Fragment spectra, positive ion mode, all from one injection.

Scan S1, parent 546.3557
79.0548 6 C6H7+
81.0704 7 C6H9+
86.0970 11 C5H12N+
91.0546 6 C7H7+
93.0704 8 C7H9+
95.0860 6 C7H11+
104.1074 52 C5H14NO+
105.0703 7 C8H9+
107.0858 6 C8H11+
119.0856 6 C9H11+
144.1021 17 C7H14NO2+
184.0732 51 C5H15NO4P+
236.1492 100
528.3685 32
Annotation: [M+H]+ of LPC 20:3, C28H52NO7P (rule-based lipid annotation). Elutes at 613 s.

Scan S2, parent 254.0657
162.0185 10
180.0290 7 C8H6NO4+ (loss of C3H6O2)
198.0397 100 C8H8NO5+ (loss of C3H4O)
212.0552 5 C9H10NO5+ (loss of C2H2O)
240.0501 33 C10H10NO6+ (loss of CH2)
254.0657 39 precursor
Annotation: Likely formula C11H11NO6 ([M+H]+, ion C11H12NO6+). Estimated probability 0.96. Elutes at 370 s.
Structure candidates for C11H11NO6 [M+H]+, most likely first: 42% trimethyl pyridine-2,4,6-tricarboxylate, COC(=O)c1cc(C(=O)OC)nc(C(=O)OC)c1 | 4% 2-[2,6-bis(methoxycarbonyl)-4-pyridinyl]acetic acid, COC(=O)c1cc(CC(=O)O)cc(C(=O)OC)n1 | 4% dimethyl 4-acetyloxypyridine-2,6-dicarboxylate, COC(=O)c1cc(OC(C)=O)cc(C(=O)OC)n1 | 50% something else

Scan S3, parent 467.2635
79.0549 47 C6H7+
81.0705 42 C6H9+
85.0290 56 C4H5O2+
91.0547 100 C7H7+
93.0704 58 C7H9+
97.0288 50 C5H5O2+
105.0702 61 C8H9+
107.0858 35 C8H11+
119.0858 38 C9H11+
121.1013 42 C9H13+
131.0856 41 C10H11+
133.1013 50 C10H13+
145.1012 34 C11H13+
305.2110 37 C19H29O3+
Annotation: C25H39O8+ fits the precursor and fragments; [M+H]+ of C25H38O8. Structure not assigned. Elutes at 549 s.

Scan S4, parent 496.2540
95.0859 9 C7H11+
105.0702 9 C8H9+
107.0858 9 C8H11+
119.0855 10 C9H11+
133.1011 9 C10H13+
182.1540 100 C11H20NO+
309.1486 11
323.1639 9
369.1694 12
387.1815 10 C22H27O6+
401.1946 9
429.1873 11
447.2077 14
478.3102 12
Annotation: Composition C25H38NO9+; not identified further. Estimated probability 0.99. Elutes at 565 s.

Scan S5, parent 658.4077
81.0706 36 C6H9+
89.0601 37
91.0547 30 C7H7+
93.0703 35 C7H9+
95.0860 37 C7H11+
107.0858 33 C8H11+
119.0858 28 C9H11+
121.1015 29 C9H13+
133.1013 27 C10H13+
156.1019 40 C8H14NO2+
524.4080 33
542.4189 52
560.4310 100 C34H58NO5+ (loss of H3PO4)
640.3981 23 C34H59NO8P+ (loss of H2O)
Annotation: Tentative composition C34H61NO9P+. Estimated probability 0.56. Elutes at 644 s.

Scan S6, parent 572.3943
81.0705 9 C6H9+
91.0547 28 C7H7+
93.0703 10 C7H9+
95.0860 10 C7H11+
104.1074 11 C5H14NO+
105.0702 8 C8H9+
107.0859 11 C8H11+
121.1013 9 C9H13+
128.0707 13 C6H10NO2+
133.1012 8 C10H13+
135.0803 10 C9H11O+
184.0735 8 C9H12O4+•
237.2211 8 C16H29O+
572.3940 100 precursor
Annotation: Composition C34H54NO6+; not identified further. Estimated probability 0.91. Elutes at 599 s.

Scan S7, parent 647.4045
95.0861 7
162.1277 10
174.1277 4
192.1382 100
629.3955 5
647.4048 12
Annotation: No confident match or formula. Elutes at 491 s.

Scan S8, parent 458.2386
93.0703 44 C7H9+
215.1068 45 C14H15O2+
229.1227 45 C15H17O2+
243.1381 45 C16H19O2+
257.1176 50
271.1332 58
289.1439 45
299.1283 61
317.1384 88
331.1541 79 C19H23O5+
349.1647 66 C19H25O6+
359.1487 49
377.1598 81 C20H25O7+ (loss of C2H11NO2)
409.1873 100 C21H29O8+ (loss of CH7NO)
Annotation: Likely formula C22H32O9 ([M+NH4]+, ion C22H36NO9+). Estimated probability 0.95. Elutes at 565 s.

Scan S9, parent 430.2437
229.1223 28 C15H17O2+
243.1378 30
257.1171 29
261.1478 28
271.1333 41
275.1283 45
289.1441 52
303.1595 39 C18H23O4+
317.1383 100 C18H21O5+
321.1701 35 C18H25O5+
331.1542 34 C19H23O5+ (loss of C2H13NO3)
349.1644 90
363.1835 30
381.1908 42 C20H29O7+ (loss of CH7NO)
Annotation: Likely formula C21H32O8 ([M+NH4]+, ion C21H36NO8+). Estimated probability 0.94. Elutes at 567 s.

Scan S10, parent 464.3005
81.0705 27 C6H9+
95.0860 34 C7H11+
107.0859 42 C8H11+
109.1015 61 C8H13+
121.1013 35 C9H13+
135.1169 41 C10H15+
143.0704 30 C7H11O3+
145.1011 30 C11H13+
151.1116 29 C10H15O+
159.1168 29 C12H15+
171.1168 31 C13H15+
244.1463 100 C16H20O2+•
365.1491 37
428.2751 26
Annotation: Composition C26H42NO6+; not identified further. Estimated probability 0.99. Elutes at 571 s.

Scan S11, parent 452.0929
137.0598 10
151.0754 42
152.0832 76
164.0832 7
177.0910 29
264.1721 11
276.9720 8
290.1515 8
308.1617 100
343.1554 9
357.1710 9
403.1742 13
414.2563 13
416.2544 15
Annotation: Unassigned. Elutes at 563 s.

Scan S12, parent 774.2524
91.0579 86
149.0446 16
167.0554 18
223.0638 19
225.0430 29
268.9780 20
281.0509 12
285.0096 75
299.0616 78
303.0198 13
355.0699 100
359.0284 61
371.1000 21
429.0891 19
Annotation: No annotation. Elutes at 740 s.

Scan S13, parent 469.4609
79.0549 12 C6H7+
81.0704 88 C6H9+
83.0861 52 C6H11+
95.0859 100 C7H11+
97.1016 66 C7H13+
109.1014 61 C8H13+
111.1174 34 C8H15+
121.1016 12 C9H13+
123.1170 26 C9H15+
135.1172 11 C10H15+
137.1328 14 C10H17+
151.1485 9 C11H19+
415.4293 21
433.4404 54 C30H57O+ (loss of 2 H2O)
Annotation: Likely formula C30H60O3 ([M+H]+, ion C30H61O3+). Estimated probability 0.74. Elutes at 763 s.

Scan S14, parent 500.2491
107.0858 56 C8H11+
119.0861 50 C9H11+
168.0783 98 C9H12O3+•
271.1332 57 C17H19O3+
299.1275 63
313.1432 68
331.1541 73
359.1487 81
373.1631 66
391.1740 72
401.1553 50
405.1923 55 C22H29O7+ (loss of C2H9NO3)
419.1688 82
451.1982 100 C23H31O9+ (loss of CH7NO)
Annotation: Composition C24H38NO10+; not identified further. Estimated probability 0.98. Elutes at 572 s.

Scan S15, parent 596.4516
81.0705 7 C6H9+
95.0860 8 C7H11+
96.0812 8 C6H10N+
107.0860 9 C8H11+
111.0807 8 C7H11O+
156.1020 19 C8H14NO2+
182.1540 11 C11H20NO+
184.0736 12 C9H12O4+•
304.2995 8
312.2172 13 C17H30NO4+
542.4242 8
560.4313 24 C34H58NO5+ (loss of 2 H2O)
578.4418 37 C34H60NO6+ (loss of H2O)
596.4523 100 precursor
Annotation: Best formula C34H61NO7 as [M+H]+; not identified further. Elutes at 586 s.

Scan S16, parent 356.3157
81.0704 7 C6H9+
95.0860 7 C7H11+
109.1015 5 C8H13+
118.0865 100 C5H12NO2+
201.1277 5
229.1223 7
233.1534 5
247.1326 7
261.1486 9
275.1283 5
289.1433 9
307.1548 11
321.1696 7
339.1812 5
Annotation: Likely formula C21H41NO3 ([M+H]+, ion C21H42NO3+). Likely class: Carboxylic acids and derivatives. Estimated probability 0.98. Elutes at 546 s.

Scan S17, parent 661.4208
95.0860 7 C7H11+
162.1277 13 C11H16N+
174.1277 6 C12H16N+
192.1382 100
661.4214 12 precursor
Annotation: Best formula C33H53FN8O5 as [M+H]+; not identified further. Elutes at 542 s.

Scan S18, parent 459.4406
81.0705 88 C6H9+
83.0861 56 C6H11+
95.0860 100 C7H11+
97.1017 79 C7H13+
109.1015 67 C8H13+
111.1171 34 C8H15+
121.1015 19 C9H13+
123.1170 37 C9H15+
125.1325 13 C9H17+
135.1167 19 C10H15+
137.1329 15 C10H17+
149.1324 11 C11H17+
387.3983 30
405.4090 70
Annotation: Likely formula C28H58O4 ([M+H]+, ion C28H59O4+). Estimated probability 0.99. Elutes at 708 s.
Structure candidates for C28H58O4 [M+H]+, most likely first: 44% octacosane-1,3,25,27-tetrol, CC(O)CC(O)CCCCCCCCCCCCCCCCCCCCCC(O)CCO | 3% OCCCC(O)CCCCCCCCCCCCCCCCCCCCCC(O)CCO (in silico) | 53% something else

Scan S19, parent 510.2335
95.0496 21 C6H7O+
155.0701 40 C8H11O3+
281.1174 19
295.1068 100 C14H17NO6+•
337.1433 21
355.1537 22
369.1696 19 C22H25O5+
383.1488 22
401.1627 20
415.1744 35
443.1675 33
461.1822 38 C24H29O9+ (loss of CH7NO)
475.1910 27
478.1991 20
Annotation: Composition C25H36NO10+; not identified further. Estimated probability 1.00. Elutes at 462 s.

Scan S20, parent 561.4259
96.0813 2 C6H10N+
119.0856 1 C9H11+
133.1011 2 C10H13+
140.1069 2 C8H14NO+
153.1147 2
246.2215 6 C17H28N+
262.2163 1
264.2321 18 C17H30NO+
321.2534 2
508.3791 3 C33H50NO3+ (loss of 2 H2O + NH3)
525.4044 5
526.3887 7
543.4156 22 C33H55N2O4+ (loss of H2O)
561.4261 100 precursor
Annotation: Composition C33H57N2O5+; not identified further. Estimated probability 1.00. Elutes at 339 s.

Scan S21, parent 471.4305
81.0705 10 C6H9+
93.0703 5 C7H9+
95.0860 10 C7H11+
107.0859 5 C8H11+
109.1016 7 C8H13+
114.0916 47 C6H12NO+
131.1180 42 C6H15N2O+
135.1169 5 C10H15+
143.1179 5 C7H15N2O+
149.1328 5 C11H17+
299.2576 12
335.3057 5 C21H39N2O+
403.3687 18 C26H47N2O+ (loss of C5H8)
471.4305 100 precursor
Annotation: Likely formula C31H54N2O ([M+H]+, ion C31H55N2O+). Estimated probability 0.95. Elutes at 615 s.
Structure candidates for C31H54N2O [M+H]+, most likely first: 10% CC(=O)NCCCCN(CC=C(C)C)CC=C(C)CCC=C(C)CCC=C(C)CCC=C(C)C (in silico) | 90% something else

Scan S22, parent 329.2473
81.0705 25 C6H9+
91.0548 18 C7H7+
93.0704 33 C7H9+
95.0860 23 C7H11+
105.0703 18 C8H9+
107.0858 22 C8H11+
119.0858 25 C9H11+
121.1015 29 C9H13+
131.0857 21 C10H11+
133.1012 27 C10H13+
135.1170 20 C10H15+
145.1013 21 C11H13+
147.1169 19 C11H15+
329.2469 100 precursor
Annotation: Composition C22H33O2+; not identified further. Likely class: Fatty Acyls. Estimated probability 1.00. Elutes at 657 s.

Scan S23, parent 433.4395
81.0704 64 C6H9+
83.0861 42 C6H11+
85.0653 7 C5H9O+
93.0703 10 C7H9+
95.0859 87 C7H11+
97.1015 43 C7H13+
109.1014 48 C8H13+
111.1173 16 C8H15+
121.1012 11 C9H13+
123.1170 24 C9H15+
135.1171 12 C10H15+
137.1321 12 C10H17+
415.4306 21 C30H55+ (loss of H2O)
433.4400 100 precursor
Annotation: Composition C30H57O+; not identified further. Estimated probability 0.98. Elutes at 763 s.

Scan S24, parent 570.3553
81.0704 5 C6H9+
86.0970 18 C5H12N+
93.0705 6 C7H9+
95.0860 6 C7H11+
104.1074 69 C5H14NO+
107.0860 9 C8H11+
119.0858 8 C9H11+
123.0808 7 C8H11O+
124.9999 8 C2H6O4P+
133.1014 7 C10H13+
184.0733 100 C5H15NO4P+
185.0767 6
552.3450 7 C30H51NO6P+ (loss of H2O)
570.3506 14 precursor
Annotation: Fragments are those of a lysophosphatidylcholine. Mass fits LPC 22:5, C30H52NO7P, as [M+H]+. Elutes at 609 s.

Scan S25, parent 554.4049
93.0704 6 C7H9+
95.0860 13 C7H11+
119.0857 7 C9H11+
133.1015 6 C10H13+
156.1020 15 C8H14NO2+
238.1801 10 C14H24NO2+
312.2167 14
444.3468 8
462.3586 7 C28H48NO4+ (loss of C3H8O3)
480.3700 6 C28H50NO5+ (loss of C3H6O2)
500.3721 7
518.3839 15
536.3952 22 C31H54NO6+ (loss of H2O)
554.4054 100 precursor
Annotation: Likely formula C31H55NO7 ([M+H]+, ion C31H56NO7+). Estimated probability 0.85. Elutes at 503 s.

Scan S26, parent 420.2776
81.0705 86 C6H9+
93.0700 21 C7H9+
95.0860 96 C7H11+
109.1015 100 C8H13+
121.1016 24 C9H13+
123.1170 47 C9H15+
131.0856 20 C10H11+
133.1013 20 C10H13+
135.1170 31 C10H15+
149.1327 22 C11H17+
215.1796 46 C16H23+
233.1897 45
265.2160 79 C17H29O2+
371.2234 22
Annotation: Likely formula C21H38O5S ([M+NH4]+, ion C21H42NO5S+). Estimated probability 0.90. Elutes at 655 s.

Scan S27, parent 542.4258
81.0707 7 C6H9+
85.1018 19 C6H13+
89.0602 100 C4H9O2+
93.0704 7 C7H9+
95.0861 8 C7H11+
107.0859 9 C8H11+
109.1016 7 C8H13+
119.0857 10 C9H11+
121.1014 8 C9H13+
133.0860 57 C6H13O3+
133.1006 8 C10H13+
177.1124 17 C8H17O4+
184.0733 9
525.3975 8
Annotation: Likely formula C27H56O9 ([M+NH4]+, ion C27H60NO9+). Likely class: Organooxygen compounds. Estimated probability 0.96. Elutes at 635 s.
Structure candidates for C27H56O9 [M+NH4]+, most likely first: 52% CCCCCCCCCCCOCCOCCOCCOCCOCCOCCOCCOCCO | 48% something else

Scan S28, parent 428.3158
81.0704 23 C6H9+
95.0860 10 C7H11+
119.0857 8 C9H11+
136.1121 36 C9H14N+
227.1070 9 C15H15O2+
245.1172 10 C15H17O3+
259.1326 11 C16H19O3+
287.1273 16
301.1429 11
319.1539 14
347.1485 14
379.1743 17
410.3051 20
428.3152 100 precursor
Annotation: Composition C27H42NO3+; not identified further. Estimated probability 1.00. Elutes at 575 s.

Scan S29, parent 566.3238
86.0970 17 C5H12N+
104.1074 26 C5H14NO+
125.0000 8 C2H6O4P+
184.0733 100 C5H15NO4P+
Annotation: Tentative composition C30H49NO7P+. Estimated probability 0.51. Elutes at 599 s.

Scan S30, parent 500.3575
81.0704 13 C6H9+
91.0547 9 C7H7+
93.0704 14 C7H9+
95.0496 8 C6H7O+
95.0859 12 C7H11+
105.0703 12 C8H9+
107.0859 14 C8H11+
109.1016 9 C8H13+
119.0857 11 C9H11+
131.0856 8 C10H11+
133.1013 10 C10H13+
145.1012 8 C11H13+
157.1015 8 C12H13+
500.3582 100 precursor
Annotation: Composition C27H50NO7+; not identified further. Estimated probability 0.97. Elutes at 601 s.

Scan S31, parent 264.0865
132.0444 25 C8H6NO+
146.0600 11 C9H8NO+
160.0757 100 C10H10NO+
190.0498 57 C10H8NO3+ (loss of C3H6O2)
204.0655 46 C11H10NO3+ (loss of C2H4O2)
218.0448 5 C11H8NO4+ (loss of C2H6O)
232.0603 44 C12H10NO4+ (loss of CH4O)
264.0863 11 precursor
Annotation: Composition C13H14NO5+; not identified further. Estimated probability 1.00. Elutes at 359 s.

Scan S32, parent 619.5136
81.0705 86 C6H9+
83.0861 61 C6H11+
95.0860 100 C7H11+
97.1016 81 C7H13+
109.1015 66 C8H13+
111.1171 42 C8H15+
121.1014 14 C9H13+
123.1170 36 C9H15+
125.1326 15 C9H17+
135.1168 15 C10H15+
137.1325 18 C10H17+
415.4297 48
433.4402 96
451.4500 13
Annotation: Likely formula C35H70O8 ([M+H]+, ion C35H71O8+). Estimated probability 0.99. Elutes at 721 s.

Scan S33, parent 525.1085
79.0549 72 C6H7+
81.0705 59 C6H9+
89.0425 56
91.0547 90 C7H7+
93.0704 100 C7H9+
105.0703 75 C8H9+
107.0858 55 C8H11+
117.0702 64 C9H9+
119.0858 73 C9H11+
129.0699 50 C10H9+
131.0857 76 C10H11+
133.1012 51 C10H13+
143.0855 49 C11H11+
145.1013 47 C11H13+
Annotation: Level 4: C19H24O17 | [M+H]+. Elutes at 577 s.

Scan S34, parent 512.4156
81.0705 5 C6H9+
89.0602 100 C4H9O2+
93.0704 4 C7H9+
95.0861 5 C7H11+
109.1015 6 C8H13+
133.0860 80 C6H13O3+
177.1122 17 C8H17O4+
239.1484 5
315.2805 7
327.2013 50 C14H31O8+
Annotation: Likely formula C26H54O8 ([M+NH4]+, ion C26H58NO8+). Likely class: Organooxygen compounds. Estimated probability 0.92. Elutes at 635 s.
Structure candidates for C26H54O8 [M+NH4]+, most likely first: 30% Dodecylheptaglycol, CCCCCCCCCCCCOCCOCCOCCOCCOCCOCCOCCO | 5% CCCCCCCCCCC(C)OCCOCCOCCOCCOCCOCCOCCO (in silico) | 65% something else

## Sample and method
Source given for the study: environmental samples
MS platform: Q Exactive
Setting: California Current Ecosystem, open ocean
Extract: solid-phase extraction, PPL cartridge
Material: seawater dissolved organic matter
Project: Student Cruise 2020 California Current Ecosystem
